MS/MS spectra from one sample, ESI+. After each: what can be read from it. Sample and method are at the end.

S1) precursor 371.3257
{"peakList": {"269.2741": 11, "268.2624": [100, "C17H34NO+"], "247.2051": 11, "212.2122": 18, "209.0617": 9, "196.0435": 11, "165.0478": 14, "109.0974": 10, "81.0704": [12, "C6H9+"], "81.0427": 14}}
Annotation: Ion formula C21H43N2O3+; adduct and structure open. (p = 0.95). Observed at 362 s.

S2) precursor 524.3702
{"peakList": {"354.3021": [9, "C21H40NO3+"], "341.3061": [26, "C21H41O3+"], "303.1683": 9, "227.2021": [19, "C14H27O2+"], "185.0759": 8, "184.0730": [100, "C5H15NO4P+"], "173.0201": [12, "C3H10O6P+"], "140.9779": 9, "104.1027": 8, "100.0021": [10, "C3H2NO3+"]}}
Annotation: Ion formula C26H55NO7P+; adduct and structure open. Likely class: Glycerophospholipids. (p = 1.00). Observed at 436 s.

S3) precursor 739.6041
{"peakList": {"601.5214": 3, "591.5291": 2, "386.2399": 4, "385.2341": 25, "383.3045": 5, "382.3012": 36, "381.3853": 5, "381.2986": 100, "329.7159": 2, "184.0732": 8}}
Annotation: Ion formula C42H84NaO8+; adduct and structure open. (p = 0.96). Observed at 549 s.

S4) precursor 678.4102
{"peakList": {"678.4092": [95, "C37H61NO8P+ (precursor)"], "675.5422": 97, "633.5609": 98, "616.6136": 86, "584.5901": 94, "561.4958": 94, "267.1116": 100, "200.9836": 98, "175.0367": [84, "C3H12O6P+"], "123.1155": [94, "C9H15+"]}}
Annotation: Level 3: PE 32:7 | C37H60NO8P | [M+H]+. Only the total of carbons and double bonds is known. Observed at 760 s.

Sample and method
Organism listed for the study: Homo sapiens
Instrument: maXis
Preparation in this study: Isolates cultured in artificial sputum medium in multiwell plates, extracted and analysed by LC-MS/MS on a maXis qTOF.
Material: culture
Medium: artificial sputum medium
Study: CF Strains ASM Media
MassIVE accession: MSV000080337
